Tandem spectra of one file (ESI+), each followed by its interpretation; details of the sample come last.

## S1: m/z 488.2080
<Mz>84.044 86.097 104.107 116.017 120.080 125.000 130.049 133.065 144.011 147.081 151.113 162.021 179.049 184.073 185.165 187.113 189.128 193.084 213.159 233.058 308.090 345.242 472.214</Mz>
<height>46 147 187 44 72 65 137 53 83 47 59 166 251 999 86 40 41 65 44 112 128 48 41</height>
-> Not annotated. RT = 4.6 min

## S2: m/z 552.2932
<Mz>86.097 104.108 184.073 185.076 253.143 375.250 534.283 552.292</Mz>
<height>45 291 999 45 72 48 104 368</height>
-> Not annotated. RT = 4.8 min

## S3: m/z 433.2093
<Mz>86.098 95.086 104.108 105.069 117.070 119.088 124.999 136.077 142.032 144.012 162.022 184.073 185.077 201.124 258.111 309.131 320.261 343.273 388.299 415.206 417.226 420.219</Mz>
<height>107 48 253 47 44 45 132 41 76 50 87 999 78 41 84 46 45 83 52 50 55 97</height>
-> No annotation. RT = 4.9 min

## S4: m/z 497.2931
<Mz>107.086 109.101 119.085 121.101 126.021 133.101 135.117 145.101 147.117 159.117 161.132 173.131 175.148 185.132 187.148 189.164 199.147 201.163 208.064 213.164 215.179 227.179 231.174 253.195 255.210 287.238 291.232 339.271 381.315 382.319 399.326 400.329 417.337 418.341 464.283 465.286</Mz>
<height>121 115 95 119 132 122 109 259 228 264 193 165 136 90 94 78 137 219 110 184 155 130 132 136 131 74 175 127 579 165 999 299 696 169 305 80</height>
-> [M+H-2H2O]+ of C27H48O8S: 5b-Cyprinol sulfate, CC(CCCC(CO)COS(=O)(=O)O)C1CCC2C3C(O)CC4CC(O)CCC4(C)C3CC(O)C12C, or an isomer much like it. Class: Steroids and steroid derivatives. RT = 5.6 min.
Ranked candidates for C27H48O8S [M+H-2H2O]+: CC(CCCC(C)(O)COS(=O)(=O)O)C1CCC2C3C(O)CC4CC(O)CCC4(C)C3CC(O)C12C, p=0.07 | 5b-Cyprinol sulfate, CC(CCCC(CO)COS(=O)(=O)O)C1CCC2C3C(O)CC4CC(O)CCC4(C)C3CC(O)C12C, p=0.07 | something else, p=0.86
Peak assignments: 107.086 C8H11+ | 109.101 C8H13+ | 119.085 C9H11+ | 121.101 C9H13+ | 133.101 C10H13+ | 135.117 C10H15+ | 145.101 C11H13+ | 147.117 C11H15+ | 159.117 C12H15+ | 161.132 C12H17+ | 175.148 C13H19+ | 187.148 C14H19+ | 189.164 C14H21+ | 199.147 C15H19+ | 213.164 C16H21+ | 215.179 C16H23+ | 227.179 C17H23+ | 231.174 C16H23O+ | 253.195 C19H25+ | 291.232 C19H31O2+ | 399.326 C27H43O2+ | 417.337 C27H45O3+

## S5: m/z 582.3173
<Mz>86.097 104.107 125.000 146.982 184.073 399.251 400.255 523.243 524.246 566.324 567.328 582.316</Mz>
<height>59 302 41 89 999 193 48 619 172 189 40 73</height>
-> Ion formula C28H50NNaO8P+; adduct and structure open. Class: Glycerophospholipids. RT = 5.7 min.
Peak assignments: 86.097 C5H12N+ | 104.107 C5H14NO+ | 146.982 C2H5NaO4P+ | 523.243 C25H41NaO8P+ | 582.316 C28H50NNaO8P+ precursor

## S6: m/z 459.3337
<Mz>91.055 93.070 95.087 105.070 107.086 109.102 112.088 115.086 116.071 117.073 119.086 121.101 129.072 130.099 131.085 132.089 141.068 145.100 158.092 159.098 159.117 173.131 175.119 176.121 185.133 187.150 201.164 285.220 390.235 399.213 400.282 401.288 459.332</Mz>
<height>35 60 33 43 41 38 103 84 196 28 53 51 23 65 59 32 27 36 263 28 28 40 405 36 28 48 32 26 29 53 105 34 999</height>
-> C26H43N4O3+; most likely C26H42N4O3 as [M+H]+. No structure assigned. RT = 5.8 min.
Peak assignments: 93.070 C7H9+ | 105.070 C8H9+ | 107.086 C8H11+ | 112.088 C5H10N3+ | 115.086 C5H11N2O+ | 116.071 C5H10NO2+ | 119.086 C9H11+ | 121.101 C9H13+ | 131.085 C10H11+ | 158.092 C6H12N3O2+ | 159.117 C12H15+ | 175.119 C6H15N4O2+ | 185.133 C14H17+ | 201.164 C15H21+ | 459.332 C26H43N4O3+ precursor

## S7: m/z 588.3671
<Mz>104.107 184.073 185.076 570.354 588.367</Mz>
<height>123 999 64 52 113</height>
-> [M+H]+ of PC 22:3, C30H54NO8P. RT = 5.9 min.
Peak assignments: 104.107 C5H14NO+ | 184.073 C5H15NO4P+ | 588.367 C30H55NO8P+ precursor

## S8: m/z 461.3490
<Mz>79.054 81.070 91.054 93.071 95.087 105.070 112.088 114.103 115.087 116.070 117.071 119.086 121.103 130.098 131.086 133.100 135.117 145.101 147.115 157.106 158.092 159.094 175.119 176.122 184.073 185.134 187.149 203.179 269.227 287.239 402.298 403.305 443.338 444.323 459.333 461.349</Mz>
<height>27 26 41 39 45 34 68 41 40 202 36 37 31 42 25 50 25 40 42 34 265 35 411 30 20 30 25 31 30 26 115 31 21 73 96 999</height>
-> Lipid FA 20:4 amide of arginine (C26H44N4O3, [M+H]+), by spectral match. RT = 6.0 min.
Peak assignments: 79.054 C6H7+ | 81.070 C6H9+ | 91.054 C7H7+ | 93.071 C7H9+ | 105.070 C8H9+ | 112.088 C5H10N3+ | 114.103 C5H12N3+ | 115.087 C5H11N2O+ | 116.070 C5H10NO2+ | 117.071 C9H9+ | 119.086 C9H11+ | 130.098 C5H12N3O+ | 131.086 C10H11+ | 135.117 C10H15+ | 145.101 C11H13+ | 158.092 C6H12N3O2+ | 175.119 C6H15N4O2+ | 203.179 C15H23+ | 269.227 C20H29+ | 443.338 C26H43N4O2+ | 444.323 C26H42N3O3+ | 461.349 C26H45N4O3+ precursor

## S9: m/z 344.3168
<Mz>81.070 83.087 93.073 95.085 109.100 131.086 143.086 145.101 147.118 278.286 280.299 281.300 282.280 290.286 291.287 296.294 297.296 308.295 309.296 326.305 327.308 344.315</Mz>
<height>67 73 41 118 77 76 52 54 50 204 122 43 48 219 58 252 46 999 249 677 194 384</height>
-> C20H42NO3+; most likely C20H41NO3 as [M+H]+. No structure assigned. RT = 6.0 min.
Peak assignments: 81.070 C6H9+ | 95.085 C7H11+ | 131.086 C10H11+ | 145.101 C11H13+ | 147.118 C11H15+ | 282.280 C18H36NO+ | 296.294 C19H38NO+ | 308.295 C20H38NO+ | 326.305 C20H40NO2+ | 344.315 C20H42NO3+ precursor

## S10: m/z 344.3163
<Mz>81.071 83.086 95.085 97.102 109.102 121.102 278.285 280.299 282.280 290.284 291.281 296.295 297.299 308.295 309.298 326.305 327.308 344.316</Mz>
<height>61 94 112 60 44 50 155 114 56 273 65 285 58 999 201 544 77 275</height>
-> C20H42NO3+; most likely C20H41NO3 as [M+H]+. No structure assigned. RT = 6.0 min.
Peak assignments: 83.086 C6H11+ | 95.085 C7H11+ | 97.102 C7H13+ | 109.102 C8H13+ | 121.102 C9H13+ | 278.285 C19H36N+ | 280.299 C19H38N+ | 290.284 C20H36N+ | 296.295 C19H38NO+ | 308.295 C20H38NO+ | 326.305 C20H40NO2+ | 344.316 C20H42NO3+ precursor

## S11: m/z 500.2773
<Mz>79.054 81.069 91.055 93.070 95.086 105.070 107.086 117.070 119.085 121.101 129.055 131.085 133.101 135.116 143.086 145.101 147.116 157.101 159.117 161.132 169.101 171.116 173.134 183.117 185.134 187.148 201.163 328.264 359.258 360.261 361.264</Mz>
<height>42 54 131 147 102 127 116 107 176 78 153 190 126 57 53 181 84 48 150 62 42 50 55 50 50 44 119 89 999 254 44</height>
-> lysophosphatidylethanolamine; LPE 20:5; C25H42NO7P; [M+H]+. RT = 6.0 min.
Peak assignments: 79.054 C6H7+ | 81.069 C6H9+ | 91.055 C7H7+ | 93.070 C7H9+ | 95.086 C7H11+ | 105.070 C8H9+ | 107.086 C8H11+ | 117.070 C9H9+ | 119.085 C9H11+ | 121.101 C9H13+ | 129.055 C6H9O3+ | 131.085 C10H11+ | 133.101 C10H13+ | 135.116 C10H15+ | 143.086 C11H11+ | 145.101 C11H13+ | 147.116 C11H15+ | 157.101 C12H13+ | 159.117 C12H15+ | 161.132 C12H17+ | 169.101 C13H13+ | 171.116 C13H15+ | 183.117 C14H15+ | 185.134 C14H17+ | 187.148 C14H19+ | 201.163 C15H21+ | 328.264 C22H34NO+ | 359.258 C23H35O3+

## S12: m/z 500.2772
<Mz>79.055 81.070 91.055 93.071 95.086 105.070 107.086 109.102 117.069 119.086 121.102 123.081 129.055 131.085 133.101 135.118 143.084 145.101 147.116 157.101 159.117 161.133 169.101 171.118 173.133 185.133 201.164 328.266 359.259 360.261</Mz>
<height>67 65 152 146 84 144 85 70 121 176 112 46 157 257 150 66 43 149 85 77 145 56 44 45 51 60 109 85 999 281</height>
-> LPE 20:5, C25H42NO7P, [M+H]+; lysophosphatidylethanolamine by its class-specific fragments. The chain is known only by its carbons and double bonds. RT = 6.0 min.
Peak assignments: 79.055 C6H7+ | 81.070 C6H9+ | 91.055 C7H7+ | 93.071 C7H9+ | 95.086 C7H11+ | 105.070 C8H9+ | 107.086 C8H11+ | 109.102 C8H13+ | 117.069 C9H9+ | 119.086 C9H11+ | 121.102 C9H13+ | 123.081 C8H11O+ | 129.055 C6H9O3+ | 131.085 C10H11+ | 133.101 C10H13+ | 135.118 C10H15+ | 145.101 C11H13+ | 147.116 C11H15+ | 157.101 C12H13+ | 159.117 C12H15+ | 161.133 C12H17+ | 169.101 C13H13+ | 171.118 C13H15+ | 173.133 C13H17+ | 185.133 C14H17+ | 201.164 C15H21+ | 359.259 C23H35O3+

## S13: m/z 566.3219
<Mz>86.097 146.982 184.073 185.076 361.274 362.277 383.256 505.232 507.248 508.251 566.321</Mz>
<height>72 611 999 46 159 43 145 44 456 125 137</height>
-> Ion formula C28H50NNaO7P+; adduct and structure open. RT = 6.3 min.
Peak assignments: 86.097 C5H12N+ | 146.982 C2H5NaO4P+ | 361.274 C23H37O3+ | 507.248 C25H41NaO7P+ | 566.321 C28H50NNaO7P+ precursor

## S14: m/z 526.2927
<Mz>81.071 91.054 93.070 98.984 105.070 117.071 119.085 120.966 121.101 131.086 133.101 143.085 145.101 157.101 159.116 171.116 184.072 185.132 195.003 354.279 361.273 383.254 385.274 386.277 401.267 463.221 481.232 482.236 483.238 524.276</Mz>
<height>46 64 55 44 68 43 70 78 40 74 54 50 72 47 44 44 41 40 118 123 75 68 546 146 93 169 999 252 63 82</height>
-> LPE 22:6, C27H44NO7P, [M+H]+; lysophosphatidylethanolamine by its class-specific fragments. RT = 6.3 min.
Peak assignments: 91.054 C7H7+ | 93.070 C7H9+ | 98.984 H4O4P+ | 105.070 C8H9+ | 119.085 C9H11+ | 121.101 C9H13+ | 131.086 C10H11+ | 133.101 C10H13+ | 143.085 C11H11+ | 145.101 C11H13+ | 157.101 C12H13+ | 185.132 C14H17+ | 354.279 C24H36NO+ | 361.273 C23H37O3+ | 385.274 C25H37O3+

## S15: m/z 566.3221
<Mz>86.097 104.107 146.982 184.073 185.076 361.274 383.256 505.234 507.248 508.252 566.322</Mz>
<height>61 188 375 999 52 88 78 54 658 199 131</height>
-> Ion formula C28H50NNaO7P+; adduct and structure open. Class: Glycerophospholipids. RT = 6.4 min.
Peak assignments: 86.097 C5H12N+ | 104.107 C5H14NO+ | 146.982 C2H5NaO4P+ | 361.274 C23H37O3+ | 507.248 C25H41NaO7P+ | 566.322 C28H50NNaO7P+ precursor

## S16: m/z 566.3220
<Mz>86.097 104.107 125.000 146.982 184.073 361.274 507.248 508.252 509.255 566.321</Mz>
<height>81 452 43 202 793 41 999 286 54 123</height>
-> Ion formula C28H50NNaO7P+; adduct and structure open. RT = 6.4 min.
Peak assignments: 86.097 C5H12N+ | 104.107 C5H14NO+ | 146.982 C2H5NaO4P+ | 361.274 C23H37O3+ | 507.248 C25H41NaO7P+ | 566.321 C28H50NNaO7P+ precursor

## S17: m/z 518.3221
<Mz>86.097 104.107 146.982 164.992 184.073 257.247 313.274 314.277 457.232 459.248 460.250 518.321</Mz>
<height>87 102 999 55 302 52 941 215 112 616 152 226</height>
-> C24H50NO7P, [M+Na]+: LPC 16:0 or an isomer (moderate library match). RT = 6.5 min.
Peak assignments: 86.097 C5H12N+ | 104.107 C5H14NO+ | 146.982 C2H5NaO4P+ | 313.274 C19H37O3+ | 459.248 C21H41NaO7P+ | 518.321 C24H50NNaO7P+ precursor

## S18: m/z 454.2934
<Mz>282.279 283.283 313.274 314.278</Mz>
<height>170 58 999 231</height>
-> LPE 16:0, C21H44NO7P, [M+H]+; lysophosphatidylethanolamine by its class-specific fragments. RT = 6.5 min.
Peak assignments: 282.279 C18H36NO+ | 313.274 C19H37O3+

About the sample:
Sample origin: Kyphosus vaigiensis
Acquired on: maXis
Preparation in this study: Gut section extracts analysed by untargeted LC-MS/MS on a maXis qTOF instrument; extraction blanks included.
Sample metadata: material: gut (foregut or midgut); setting: farmed; treatment: mixed Sargassum and Gracilaria diet
Dataset: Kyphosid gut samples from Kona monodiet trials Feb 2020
Keywords: fish, seaweed, digestion, metabolomics
